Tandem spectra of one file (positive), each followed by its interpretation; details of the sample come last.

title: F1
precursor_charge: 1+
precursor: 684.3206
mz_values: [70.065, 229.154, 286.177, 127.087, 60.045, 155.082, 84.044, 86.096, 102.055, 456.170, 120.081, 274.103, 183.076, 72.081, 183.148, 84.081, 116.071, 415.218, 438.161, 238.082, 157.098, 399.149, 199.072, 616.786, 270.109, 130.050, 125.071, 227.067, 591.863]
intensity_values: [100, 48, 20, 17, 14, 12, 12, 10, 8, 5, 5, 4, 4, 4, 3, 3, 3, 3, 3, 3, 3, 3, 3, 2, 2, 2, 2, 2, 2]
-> C29H46N7O12+; most likely C29H45N7O12 as [M+H]+. No structure assigned. Likely class: Polypeptides. RT 4.0 min.
Annotated peaks: 60.045 = C2H6NO+; 70.065 = C4H8N+; 84.044 = C4H6NO+; 86.096 = C5H12N+; 102.055 = C4H8NO2+; 120.081 = C8H10N+; 127.087 = C6H11N2O+; 155.082 = C7H11N2O2+; 229.154 = C11H21N2O3+; 274.103 = C10H16N3O6+

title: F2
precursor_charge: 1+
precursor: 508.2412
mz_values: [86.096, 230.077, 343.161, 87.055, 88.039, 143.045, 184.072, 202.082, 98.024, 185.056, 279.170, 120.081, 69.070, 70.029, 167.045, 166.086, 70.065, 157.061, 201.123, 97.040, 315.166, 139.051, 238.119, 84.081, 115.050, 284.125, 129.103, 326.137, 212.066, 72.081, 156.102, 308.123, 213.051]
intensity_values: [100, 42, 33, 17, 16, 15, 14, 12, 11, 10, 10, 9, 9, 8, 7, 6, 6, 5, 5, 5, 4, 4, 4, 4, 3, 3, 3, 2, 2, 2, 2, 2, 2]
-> C23H34N5O8+; most likely C23H33N5O8 as [M+H]+. No structure assigned. Likely class: Polypeptides. RT 4.1 min.
Ranked candidates for C23H33N5O8 [M+H]+: CCC(C)C(NC(=O)C(CC(=O)O)NC(=O)C(N)CC(N)=O)C(=O)NC(Cc1ccccc1)C(=O)O (in silico), p=0.08; CC(C)CC(NC(=O)C(CC(=O)O)NC(=O)C(N)CC(N)=O)C(=O)NC(Cc1ccccc1)C(=O)O (in silico), p=0.04; not listed, p=0.88
Annotated peaks: 69.070 = C5H9+; 70.029 = C3H4NO+; 70.065 = C4H8N+; 86.096 = C5H12N+; 87.055 = C3H7N2O+; 88.039 = C3H6NO2+; 97.040 = C4H5N2O+; 98.024 = C4H4NO2+; 120.081 = C8H10N+; 139.051 = C6H7N2O2+; 143.045 = C5H7N2O3+; 157.061 = C6H9N2O3+; 166.086 = C9H12NO2+; 167.045 = C7H7N2O3+; 184.072 = C7H10N3O3+; 185.056 = C7H9N2O4+; 201.123 = C9H17N2O3+; 202.082 = C7H12N3O4+; 230.077 = C8H12N3O5+; 279.170 = C15H23N2O3+; 315.166 = C13H23N4O5+; 343.161 = C14H23N4O6+

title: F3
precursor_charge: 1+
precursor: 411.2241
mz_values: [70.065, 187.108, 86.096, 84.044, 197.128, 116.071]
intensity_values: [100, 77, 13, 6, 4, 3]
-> C19H31N4O6+; most likely C19H30N4O6 as [M+H]+. No structure assigned. Likely class: Polypeptides. RT 4.0 min.
Annotated peaks: 70.065 = C4H8N+; 84.044 = C4H6NO+; 86.096 = C5H12N+; 187.108 = C8H15N2O3+

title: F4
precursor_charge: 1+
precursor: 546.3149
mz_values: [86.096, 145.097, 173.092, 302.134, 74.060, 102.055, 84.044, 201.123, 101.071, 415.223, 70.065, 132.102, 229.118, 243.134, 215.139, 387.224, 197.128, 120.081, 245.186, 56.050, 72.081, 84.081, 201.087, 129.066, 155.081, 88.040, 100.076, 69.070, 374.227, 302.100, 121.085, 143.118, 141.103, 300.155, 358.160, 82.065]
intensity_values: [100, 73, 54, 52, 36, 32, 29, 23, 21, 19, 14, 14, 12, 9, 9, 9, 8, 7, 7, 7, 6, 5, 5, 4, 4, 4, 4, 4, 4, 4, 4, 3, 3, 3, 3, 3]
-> C24H44N5O9+; most likely C24H43N5O9 as [M+H]+. No structure assigned. Likely class: Carboxylic acids and derivatives. RT 4.1 min.
Annotated peaks: 56.050 = C3H6N+; 69.070 = C5H9+; 70.065 = C4H8N+; 72.081 = C4H10N+; 74.060 = C3H8NO+; 84.044 = C4H6NO+; 84.081 = C5H10N+; 86.096 = C5H12N+; 88.040 = C3H6NO2+; 100.076 = C5H10NO+; 101.071 = C4H9N2O+; 102.055 = C4H8NO2+; 120.081 = C8H10N+; 129.066 = C5H9N2O2+; 132.102 = C6H14NO2+; 145.097 = C6H13N2O2+; 155.081 = C7H11N2O2+; 173.092 = C7H13N2O3+; 197.128 = C10H17N2O2+; 201.087 = C8H13N2O4+; 201.123 = C9H17N2O3+; 215.139 = C10H19N2O3+; 229.118 = C10H17N2O4+; 243.134 = C11H19N2O4+; 245.186 = C12H25N2O3+; 302.134 = C12H20N3O6+; 387.224 = C17H31N4O6+; 415.223 = C23H31N2O5+

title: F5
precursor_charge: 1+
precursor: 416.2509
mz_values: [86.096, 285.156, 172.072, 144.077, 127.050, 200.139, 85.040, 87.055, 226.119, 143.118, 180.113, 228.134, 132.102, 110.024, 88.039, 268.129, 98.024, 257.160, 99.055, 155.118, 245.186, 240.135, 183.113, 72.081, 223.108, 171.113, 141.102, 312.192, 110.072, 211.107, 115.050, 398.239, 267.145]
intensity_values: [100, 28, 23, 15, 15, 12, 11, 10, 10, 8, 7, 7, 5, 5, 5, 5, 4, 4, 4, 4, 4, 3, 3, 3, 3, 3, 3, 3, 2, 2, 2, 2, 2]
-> C18H34N5O6+; most likely C18H33N5O6 as [M+H]+. No structure assigned. Likely class: Polypeptides. RT 4.1 min.
Annotated peaks: 85.040 = C3H5N2O+; 86.096 = C5H12N+; 87.055 = C3H7N2O+; 88.039 = C3H6NO2+; 98.024 = C4H4NO2+; 99.055 = C4H7N2O+; 110.024 = C5H4NO2+; 127.050 = C5H7N2O2+; 132.102 = C6H14NO2+; 143.118 = C7H15N2O+; 144.077 = C5H10N3O2+; 155.118 = C8H15N2O+; 172.072 = C6H10N3O3+; 180.113 = C9H14N3O+; 200.139 = C9H18N3O2+; 226.119 = C10H16N3O3+; 228.134 = C10H18N3O3+; 245.186 = C12H25N2O3+; 257.160 = C11H21N4O3+; 268.129 = C12H18N3O4+; 285.156 = C12H21N4O4+

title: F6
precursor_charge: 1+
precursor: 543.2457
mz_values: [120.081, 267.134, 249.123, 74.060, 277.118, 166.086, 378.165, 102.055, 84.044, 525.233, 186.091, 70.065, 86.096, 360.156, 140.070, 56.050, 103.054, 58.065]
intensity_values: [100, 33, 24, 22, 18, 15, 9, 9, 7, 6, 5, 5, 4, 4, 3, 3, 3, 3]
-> C27H35N4O8+; most likely C27H34N4O8 as [M+H]+. No structure assigned. RT 4.1 min.
Ranked candidates for C27H34N4O8 [M+H]+: CC(O)C(NC(=O)C(CCC(=O)O)NC(=O)C(N)Cc1ccccc1)C(=O)NC(Cc1ccccc1)C(=O)O (in silico), p=0.16; not listed, p=0.84
Annotated peaks: 70.065 = C4H8N+; 74.060 = C3H8NO+; 84.044 = C4H6NO+; 86.096 = C5H12N+; 102.055 = C4H8NO2+; 120.081 = C8H10N+; 166.086 = C9H12NO2+; 186.091 = C12H12NO+; 249.123 = C13H17N2O3+; 267.134 = C13H19N2O4+; 277.118 = C14H17N2O4+; 378.165 = C18H24N3O6+; 525.233 = C27H33N4O7+ (loss of H2O)

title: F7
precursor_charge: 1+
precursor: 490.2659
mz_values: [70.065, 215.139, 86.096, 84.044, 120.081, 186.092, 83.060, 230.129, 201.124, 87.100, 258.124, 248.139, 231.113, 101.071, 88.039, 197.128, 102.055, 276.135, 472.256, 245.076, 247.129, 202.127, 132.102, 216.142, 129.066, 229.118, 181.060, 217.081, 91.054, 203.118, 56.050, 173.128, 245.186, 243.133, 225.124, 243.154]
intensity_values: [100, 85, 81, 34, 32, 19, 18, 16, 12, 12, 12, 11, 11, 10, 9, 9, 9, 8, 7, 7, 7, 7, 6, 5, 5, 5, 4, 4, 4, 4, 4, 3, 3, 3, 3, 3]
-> C24H36N5O6+; most likely C24H35N5O6 as [M+H]+. No structure assigned. Likely class: Polypeptides. RT 4.1 min.
Ranked candidates for C24H35N5O6 [M+H]+: CC(C)C(NC(=O)C1CCCN1C(=O)C(Cc1ccccc1)NC(=O)C(N)CCC(N)=O)C(=O)O (in silico), p=0.22; not listed, p=0.78
Annotated peaks: 70.065 = C4H8N+; 83.060 = C4H7N2+; 84.044 = C4H6NO+; 86.096 = C5H12N+; 88.039 = C3H6NO2+; 91.054 = C7H7+; 101.071 = C4H9N2O+; 102.055 = C4H8NO2+; 120.081 = C8H10N+; 129.066 = C5H9N2O2+; 132.102 = C6H14NO2+; 181.060 = C8H9N2O3+; 186.092 = C12H12NO+; 197.128 = C10H17N2O2+; 201.124 = C9H17N2O3+; 215.139 = C10H19N2O3+; 217.081 = C8H13N2O5+; 229.118 = C10H17N2O4+; 230.129 = C13H16N3O+; 231.113 = C13H15N2O2+; 245.076 = C9H13N2O6+; 247.129 = C10H19N2O5+; 248.139 = C13H18N3O2+; 258.124 = C14H16N3O2+; 276.135 = C14H18N3O3+; 472.256 = C24H34N5O5+ (loss of H2O)

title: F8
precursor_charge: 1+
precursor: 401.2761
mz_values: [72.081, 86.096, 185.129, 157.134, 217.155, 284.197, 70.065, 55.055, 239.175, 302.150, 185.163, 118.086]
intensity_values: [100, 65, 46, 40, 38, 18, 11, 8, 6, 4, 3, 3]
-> C19H37N4O5+; most likely C19H36N4O5 as [M+H]+. No structure assigned. Likely class: Polypeptides. RT 4.1 min.
Ranked candidates for C19H36N4O5 [M+H]+: CCC(C)C(NC(=O)C(C)N)C(=O)NC(C(=O)NC(C(=O)O)C(C)C)C(C)C, p=0.29; CC(C)CC(NC(=O)C(C)N)C(=O)NC(C(=O)NC(C(=O)O)C(C)C)C(C)C (in silico), p=0.03; not listed, p=0.68
Annotated peaks: 55.055 = C4H7+; 70.065 = C4H8N+; 72.081 = C4H10N+; 86.096 = C5H12N+; 157.134 = C8H17N2O+; 185.129 = C9H17N2O2+; 217.155 = C10H21N2O3+; 239.175 = C13H23N2O2+; 284.197 = C14H26N3O3+

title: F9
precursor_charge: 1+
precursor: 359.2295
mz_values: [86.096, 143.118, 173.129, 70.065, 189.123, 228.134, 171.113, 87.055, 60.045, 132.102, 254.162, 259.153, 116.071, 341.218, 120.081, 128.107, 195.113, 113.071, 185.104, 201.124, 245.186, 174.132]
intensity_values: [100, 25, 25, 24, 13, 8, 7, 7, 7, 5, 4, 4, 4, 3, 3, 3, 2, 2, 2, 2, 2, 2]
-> C16H31N4O5+; most likely C16H30N4O5 as [M+H]+. No structure assigned. Likely class: Polypeptides. RT 4.1 min.
Annotated peaks: 60.045 = C2H6NO+; 70.065 = C4H8N+; 86.096 = C5H12N+; 87.055 = C3H7N2O+; 132.102 = C6H14NO2+; 143.118 = C7H15N2O+; 171.113 = C8H15N2O2+; 173.129 = C8H17N2O2+; 189.123 = C8H17N2O3+; 228.134 = C10H18N3O3+

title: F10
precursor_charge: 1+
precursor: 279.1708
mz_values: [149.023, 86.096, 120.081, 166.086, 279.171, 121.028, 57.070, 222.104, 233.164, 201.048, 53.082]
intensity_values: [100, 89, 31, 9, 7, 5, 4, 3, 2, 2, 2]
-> The ion is C15H23N2O3+. Likely class: Carboxylic acids and derivatives. RT 4.1 min.
Annotated peaks: 86.096 = C5H12N+; 120.081 = C8H10N+; 121.028 = C7H5O2+; 149.023 = C8H5O3+; 166.086 = C9H12NO2+; 279.171 = precursor

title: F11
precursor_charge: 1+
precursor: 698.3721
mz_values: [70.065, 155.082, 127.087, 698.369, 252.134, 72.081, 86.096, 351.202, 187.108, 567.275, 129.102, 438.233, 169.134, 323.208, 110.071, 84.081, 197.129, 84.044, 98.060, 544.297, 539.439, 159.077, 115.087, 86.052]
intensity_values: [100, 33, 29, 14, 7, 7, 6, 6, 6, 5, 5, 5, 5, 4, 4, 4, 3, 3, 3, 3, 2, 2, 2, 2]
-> C31H52N7O11+; most likely C31H51N7O11 as [M+H]+. No structure assigned. Likely class: Polypeptides. RT 4.0 min.
Ranked candidates for C31H51N7O11 [M+H]+: CCC(C)C(NC(=O)C(CCC(=O)O)NC(=O)C(CO)NC(=O)C(NC(=O)C1CCCN1C(=O)C1CCCN1C(=O)CN)C(C)C)C(=O)O (in silico), p=0.07; CC(C)CC(NC(=O)C(CCC(=O)O)NC(=O)C(CO)NC(=O)C(NC(=O)C1CCCN1C(=O)C1CCCN1C(=O)CN)C(C)C)C(=O)O (in silico), p=0.06; not listed, p=0.87
Annotated peaks: 70.065 = C4H8N+; 72.081 = C4H10N+; 86.096 = C5H12N+; 110.071 = C5H8N3+; 127.087 = C6H11N2O+; 129.102 = C6H13N2O+; 155.082 = C7H11N2O2+; 169.134 = C9H17N2O+; 187.108 = C8H15N2O3+; 252.134 = C12H18N3O3+; 323.208 = C16H27N4O3+; 567.275 = C25H39N6O9+; 698.369 = precursor

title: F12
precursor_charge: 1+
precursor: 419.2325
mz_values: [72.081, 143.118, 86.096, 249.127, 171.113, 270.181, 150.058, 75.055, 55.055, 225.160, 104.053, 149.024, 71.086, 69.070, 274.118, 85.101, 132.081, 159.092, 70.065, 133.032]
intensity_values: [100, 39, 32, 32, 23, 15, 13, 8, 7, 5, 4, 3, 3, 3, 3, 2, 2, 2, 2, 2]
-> C18H35N4O5S+; most likely C18H34N4O5S as [M+H]+. No structure assigned. RT 4.0 min.
Ranked candidates for C18H34N4O5S [M+H]+: CCC(C)C(NC(=O)CN)C(=O)NC(C(=O)NC(CCSC)C(=O)O)C(C)C (in silico), p=0.19; not listed, p=0.81
Annotated peaks: 55.055 = C4H7+; 72.081 = C4H10N+; 75.055 = C2H7N2O+; 86.096 = C5H12N+; 143.118 = C7H15N2O+; 150.058 = C5H12NO2S+; 171.113 = C8H15N2O2+; 225.160 = C12H21N2O2+; 249.127 = C10H21N2O3S+; 270.181 = C13H24N3O3+

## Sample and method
Organism or sample type: Homo sapiens
Mass spectrometer: Q Exactive
Sample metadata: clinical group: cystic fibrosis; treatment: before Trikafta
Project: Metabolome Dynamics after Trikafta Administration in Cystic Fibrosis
Tags: Cystic fibrosis, TRIKAFTA
